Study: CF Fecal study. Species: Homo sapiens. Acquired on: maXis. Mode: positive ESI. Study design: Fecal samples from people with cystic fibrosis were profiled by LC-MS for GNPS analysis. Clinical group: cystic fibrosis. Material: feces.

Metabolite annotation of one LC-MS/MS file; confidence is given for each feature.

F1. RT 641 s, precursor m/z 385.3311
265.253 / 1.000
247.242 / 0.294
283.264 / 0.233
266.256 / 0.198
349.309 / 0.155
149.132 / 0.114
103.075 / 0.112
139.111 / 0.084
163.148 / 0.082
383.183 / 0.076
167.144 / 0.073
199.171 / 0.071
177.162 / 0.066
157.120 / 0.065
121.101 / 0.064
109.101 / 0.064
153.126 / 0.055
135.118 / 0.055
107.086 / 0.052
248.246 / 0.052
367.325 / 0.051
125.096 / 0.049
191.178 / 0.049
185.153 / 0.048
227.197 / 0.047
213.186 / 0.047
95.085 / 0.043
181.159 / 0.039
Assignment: Fragment formulas: 283.264 C18H35O2+, 265.253 C18H33O+. Ion C23H45O4+, likely [M+H]+ of C23H44O4; structure open. Class: Fatty Acyls.
Candidates for C23H44O4 [M+H]+, with the chance of each: 20% 9-pentanoyloxyoctadecanoic acid, CCCCCCCCCC(CCCCCCCC(=O)O)OC(=O)CCCC; 8% 12-pentanoyloxyoctadecanoic acid, CCCCCCC(CCCCCCCCCCC(=O)O)OC(=O)CCCC; 5% 12-(3-methylbutanoyloxy)octadecanoic acid, CCCCCCC(CCCCCCCCCCC(=O)O)OC(=O)CC(C)C; 4% 12-(oxan-2-yloxy)octadecanoic acid, CCCCCCC(CCCCCCCCCCC(=O)O)OC1CCCCO1; 63% none of these

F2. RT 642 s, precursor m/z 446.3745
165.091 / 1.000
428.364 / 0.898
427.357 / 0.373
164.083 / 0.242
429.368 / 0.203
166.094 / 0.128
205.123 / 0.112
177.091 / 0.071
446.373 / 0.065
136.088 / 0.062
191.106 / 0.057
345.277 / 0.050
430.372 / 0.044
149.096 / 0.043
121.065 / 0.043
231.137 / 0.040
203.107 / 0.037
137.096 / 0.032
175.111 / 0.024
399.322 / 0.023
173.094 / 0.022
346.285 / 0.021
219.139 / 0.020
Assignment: Main product ions: 428.364 C27H46N3O+, 205.123 C13H17O2+, 177.091 C11H13O2+, 165.091 C10H13O2+. Ion C27H48N3O2+; neutral C27H47N3O2, RDBE 6; structure open.

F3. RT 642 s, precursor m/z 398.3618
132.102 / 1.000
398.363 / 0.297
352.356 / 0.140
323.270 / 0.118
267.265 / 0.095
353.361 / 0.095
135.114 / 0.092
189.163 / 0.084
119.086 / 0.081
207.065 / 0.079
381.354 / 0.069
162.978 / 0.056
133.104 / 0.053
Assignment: Main product ions: 352.356 C23H46NO+, 132.102 C6H14NO2+. The ion is C24H48NO3+.

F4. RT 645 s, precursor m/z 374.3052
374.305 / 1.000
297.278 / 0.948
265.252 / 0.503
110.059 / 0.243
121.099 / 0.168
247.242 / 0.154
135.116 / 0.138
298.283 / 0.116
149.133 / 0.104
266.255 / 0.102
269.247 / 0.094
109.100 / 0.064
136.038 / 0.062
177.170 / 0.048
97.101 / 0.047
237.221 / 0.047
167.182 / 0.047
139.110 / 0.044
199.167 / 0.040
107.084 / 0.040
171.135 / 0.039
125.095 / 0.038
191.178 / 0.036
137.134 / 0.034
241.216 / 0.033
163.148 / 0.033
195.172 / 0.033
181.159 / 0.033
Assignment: Assigned ions: 297.278 C19H37O2+, 265.252 C18H33O+, 247.242 C18H31+, 110.059 C6H8NO+. The ion is C24H40NO2+.

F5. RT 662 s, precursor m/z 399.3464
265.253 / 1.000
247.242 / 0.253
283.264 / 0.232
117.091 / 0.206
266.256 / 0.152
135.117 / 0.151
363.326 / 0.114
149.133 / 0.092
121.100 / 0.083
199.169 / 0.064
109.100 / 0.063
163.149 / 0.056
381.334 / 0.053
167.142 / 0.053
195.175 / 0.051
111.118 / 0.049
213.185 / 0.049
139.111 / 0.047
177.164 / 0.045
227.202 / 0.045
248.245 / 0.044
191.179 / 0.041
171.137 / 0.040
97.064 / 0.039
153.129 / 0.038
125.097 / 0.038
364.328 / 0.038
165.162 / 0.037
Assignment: Peaks explained: 283.264 C18H35O2+, 265.253 C18H33O+. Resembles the [M+H]+ spectrum of MG 18:1 (m/z 357.2999); the precursor differs by +C3H6. Likely C24H46O4, observed as [M+H]+. The link is tentative.

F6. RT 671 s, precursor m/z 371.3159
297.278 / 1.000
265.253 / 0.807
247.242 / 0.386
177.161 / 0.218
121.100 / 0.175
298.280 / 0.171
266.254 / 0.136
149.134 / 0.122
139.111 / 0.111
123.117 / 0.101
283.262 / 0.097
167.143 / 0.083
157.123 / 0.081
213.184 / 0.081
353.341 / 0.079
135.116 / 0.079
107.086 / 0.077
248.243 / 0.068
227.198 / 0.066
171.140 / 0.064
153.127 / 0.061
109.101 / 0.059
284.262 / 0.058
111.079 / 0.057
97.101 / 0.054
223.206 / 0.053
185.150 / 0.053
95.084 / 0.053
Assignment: Fragments: 297.278 C19H37O2+, 265.253 C18H33O+, 139.111 C9H15O+, 121.100 C9H13+. Ion C22H43O4+, likely [M+H]+ of C22H42O4; structure open. Class: Fatty Acyls.
Candidates for C22H42O4 [M+H]+, with the chance of each: 10% methyl 12-propanoyloxyoctadecanoate, CCCCCCC(CCCCCCCCCCC(=O)OC)OC(=O)CC; 5% CCCCCCCCCC(CCCCCCCC(=O)OC)OC(=O)CC (in silico); 4% CCCCCCCCC(CCCCCCCCC(=O)OC)OC(=O)CC (in silico); 81% none of these

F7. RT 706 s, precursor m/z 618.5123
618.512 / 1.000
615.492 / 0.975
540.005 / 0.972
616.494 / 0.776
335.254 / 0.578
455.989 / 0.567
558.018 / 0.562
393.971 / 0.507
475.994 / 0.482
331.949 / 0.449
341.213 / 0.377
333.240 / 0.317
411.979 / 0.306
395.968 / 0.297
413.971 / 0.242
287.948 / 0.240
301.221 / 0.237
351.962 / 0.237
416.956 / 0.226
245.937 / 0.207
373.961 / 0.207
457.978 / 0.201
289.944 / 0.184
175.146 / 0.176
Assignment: Unassigned.

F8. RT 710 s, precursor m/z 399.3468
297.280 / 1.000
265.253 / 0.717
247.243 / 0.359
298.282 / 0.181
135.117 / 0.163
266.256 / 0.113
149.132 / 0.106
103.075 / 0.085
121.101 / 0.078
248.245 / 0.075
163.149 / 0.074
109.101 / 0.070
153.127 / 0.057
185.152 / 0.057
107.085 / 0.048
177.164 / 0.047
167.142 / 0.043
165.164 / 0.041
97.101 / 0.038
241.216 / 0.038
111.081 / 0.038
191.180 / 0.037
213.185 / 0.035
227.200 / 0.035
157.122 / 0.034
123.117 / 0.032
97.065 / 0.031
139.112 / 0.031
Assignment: Assigned ions: 297.280 C19H37O2+, 265.253 C18H33O+, 135.117 C10H15+. Ion C24H47O4+, likely [M+H]+ of C24H46O4; structure open.

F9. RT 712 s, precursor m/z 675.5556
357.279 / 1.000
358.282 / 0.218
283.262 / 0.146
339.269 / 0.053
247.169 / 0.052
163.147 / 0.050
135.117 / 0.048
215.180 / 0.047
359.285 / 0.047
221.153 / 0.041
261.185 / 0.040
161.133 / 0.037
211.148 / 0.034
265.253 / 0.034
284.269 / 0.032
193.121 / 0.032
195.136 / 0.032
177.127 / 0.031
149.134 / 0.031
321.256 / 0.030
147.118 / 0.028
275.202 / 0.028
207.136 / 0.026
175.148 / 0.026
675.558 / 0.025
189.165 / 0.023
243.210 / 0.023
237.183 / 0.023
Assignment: Assigned ions: 357.279 C24H37O2+, 339.269 C24H35O+, 283.262 C18H35O2+, 247.169 C16H23O2+. The ion is C42H75O6+. Class: Steroids and steroid derivatives.

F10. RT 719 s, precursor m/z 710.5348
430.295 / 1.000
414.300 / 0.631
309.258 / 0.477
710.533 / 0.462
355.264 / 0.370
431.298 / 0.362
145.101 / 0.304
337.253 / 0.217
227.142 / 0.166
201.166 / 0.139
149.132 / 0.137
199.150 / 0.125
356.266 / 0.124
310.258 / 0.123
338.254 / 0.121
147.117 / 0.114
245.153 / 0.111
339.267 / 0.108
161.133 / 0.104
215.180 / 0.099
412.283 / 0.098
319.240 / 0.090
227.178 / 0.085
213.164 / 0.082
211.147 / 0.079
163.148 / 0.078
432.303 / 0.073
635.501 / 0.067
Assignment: Ion C44H72NO6+, likely [M+H]+ of C44H71NO6; structure open. Class: Steroids and steroid derivatives.
Candidates for C44H71NO6 [M+H]+, with the chance of each: 16% CCCCCC=CCC=CCCCCCCCC(=O)OC1CCC2(C)C(CCC3C2CC(=O)C2(C)C(C(C)CCC(=O)NCC(=O)O)CCC32)C1 (in silico); 84% none of these

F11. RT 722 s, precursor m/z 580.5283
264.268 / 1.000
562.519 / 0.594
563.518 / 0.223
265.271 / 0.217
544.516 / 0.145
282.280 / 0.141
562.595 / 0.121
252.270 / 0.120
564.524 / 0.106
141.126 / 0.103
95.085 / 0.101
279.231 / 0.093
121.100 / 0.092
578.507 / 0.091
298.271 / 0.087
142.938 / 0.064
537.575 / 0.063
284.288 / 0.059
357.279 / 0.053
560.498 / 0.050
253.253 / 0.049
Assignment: Main product ions: 562.519 C36H68NO3+, 282.280 C18H36NO+, 264.268 C18H34N+. Ion C36H70NO4+, likely [M+H]+ of C36H69NO4; structure open. Class: Sphingolipids.

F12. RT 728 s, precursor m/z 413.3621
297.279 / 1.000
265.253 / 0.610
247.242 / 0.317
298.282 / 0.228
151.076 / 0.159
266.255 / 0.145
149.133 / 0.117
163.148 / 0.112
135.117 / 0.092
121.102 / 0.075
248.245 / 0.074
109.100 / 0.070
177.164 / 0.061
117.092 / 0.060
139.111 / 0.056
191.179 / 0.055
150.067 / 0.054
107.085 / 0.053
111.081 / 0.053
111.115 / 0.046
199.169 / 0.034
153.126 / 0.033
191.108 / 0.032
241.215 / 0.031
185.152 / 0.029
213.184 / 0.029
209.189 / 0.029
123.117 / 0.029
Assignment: Assigned ions: 297.279 C19H37O2+, 265.253 C18H33O+. Ion C25H49O4+, likely [M+H]+ of C25H48O4; structure open. Class: Fatty Acyls.
Candidates for C25H48O4 [M+H]+, with the chance of each: 5% CCCCCCC(CCCCCCCCCCC(=O)OC)OC(=O)CCCCC (in silico); 5% CCCCCCCCCC(CCCCCCCC(=O)OC)OC(=O)CCCCC (in silico); 3% CCCCCCCCCCC(CCCCCCC(=O)OC)OC(=O)CCCCC (in silico); 87% none of these

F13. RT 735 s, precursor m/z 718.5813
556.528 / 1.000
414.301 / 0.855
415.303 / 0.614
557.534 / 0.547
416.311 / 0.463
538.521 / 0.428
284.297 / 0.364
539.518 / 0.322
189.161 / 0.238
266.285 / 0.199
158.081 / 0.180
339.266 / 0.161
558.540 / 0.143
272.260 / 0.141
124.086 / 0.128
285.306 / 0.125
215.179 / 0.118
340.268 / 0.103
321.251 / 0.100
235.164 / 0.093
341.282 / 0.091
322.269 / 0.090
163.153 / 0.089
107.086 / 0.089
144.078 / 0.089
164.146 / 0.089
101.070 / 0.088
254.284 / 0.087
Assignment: Peaks explained: 556.528 C34H70NO4+, 415.303 C23H43O6+. Ion C40H80NO9+, likely [M+H]+ of C40H79NO9; structure open.

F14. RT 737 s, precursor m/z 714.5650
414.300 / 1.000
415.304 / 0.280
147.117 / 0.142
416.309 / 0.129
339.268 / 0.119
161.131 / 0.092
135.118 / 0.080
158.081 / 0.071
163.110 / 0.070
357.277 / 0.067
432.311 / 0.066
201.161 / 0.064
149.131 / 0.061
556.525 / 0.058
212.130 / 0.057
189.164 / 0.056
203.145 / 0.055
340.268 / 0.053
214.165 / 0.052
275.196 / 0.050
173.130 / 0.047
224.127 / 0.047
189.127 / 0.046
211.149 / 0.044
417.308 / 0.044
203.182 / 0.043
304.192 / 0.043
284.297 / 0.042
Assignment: Fragments: 414.300 C26H40NO3+, 339.268 C24H35O+, 158.081 C7H12NO3+, 147.117 C11H15+. Ion C44H76NO6+, likely [M+H]+ of C44H75NO6; structure open.
Candidates for C44H75NO6 [M+H]+, with the chance of each: 10% CCCCCCCCC=CCCCCCCCC(=O)OC1CCC2(C)C(CCC3C2CC(O)C2(C)C(C(C)CCC(=O)NCC(=O)O)CCC32)C1 (in silico); 3% CCCCCCCCC=CCCCCCCCC(=O)OC1CC2C(CCC3CC(O)CCC32C)C2CCC(C(C)CCC(=O)NCC(=O)O)C12C (in silico); 87% none of these

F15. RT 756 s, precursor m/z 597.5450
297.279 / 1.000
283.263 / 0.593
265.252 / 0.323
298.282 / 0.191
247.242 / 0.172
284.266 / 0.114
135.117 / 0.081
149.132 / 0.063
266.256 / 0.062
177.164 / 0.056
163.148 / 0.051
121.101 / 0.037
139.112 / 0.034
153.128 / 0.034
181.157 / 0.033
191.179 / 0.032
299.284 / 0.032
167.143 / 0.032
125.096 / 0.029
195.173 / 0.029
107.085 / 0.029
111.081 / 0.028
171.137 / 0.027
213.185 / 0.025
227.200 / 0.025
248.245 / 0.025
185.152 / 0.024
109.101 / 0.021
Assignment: Main product ions: 297.279 C19H37O2+, 283.263 C18H35O2+, 265.252 C18H33O+. The ion is C37H73O5+. Class: Fatty Acyls.

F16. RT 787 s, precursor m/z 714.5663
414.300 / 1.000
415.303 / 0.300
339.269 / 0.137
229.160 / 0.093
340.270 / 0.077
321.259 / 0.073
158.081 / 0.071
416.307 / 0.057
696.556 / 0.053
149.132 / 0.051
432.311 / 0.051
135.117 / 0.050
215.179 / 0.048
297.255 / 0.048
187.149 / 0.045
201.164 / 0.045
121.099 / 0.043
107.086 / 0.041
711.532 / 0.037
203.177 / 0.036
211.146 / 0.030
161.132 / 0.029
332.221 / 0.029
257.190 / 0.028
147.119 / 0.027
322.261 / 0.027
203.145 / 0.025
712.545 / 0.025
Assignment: Assigned ions: 696.556 C44H74NO5+, 414.300 C26H40NO3+, 339.269 C24H35O+, 321.259 C24H33+, 158.081 C7H12NO3+, 149.132 C11H17+. Ion C44H76NO6+, likely [M+H]+ of C44H75NO6; structure open. Class: Steroids and steroid derivatives.
Candidates for C44H75NO6 [M+H]+, with the chance of each: 10% CCCCCCCCC=CCCCCCCCC(=O)OC1CCC2(C)C(CCC3C2CC(O)C2(C)C(C(C)CCC(=O)NCC(=O)O)CCC32)C1 (in silico); 3% CCCCCCCCC=CCCCCCCCC(=O)OC1CC2C(CCC3CC(O)CCC32C)C2CCC(C(C)CCC(=O)NCC(=O)O)C12C (in silico); 87% none of these
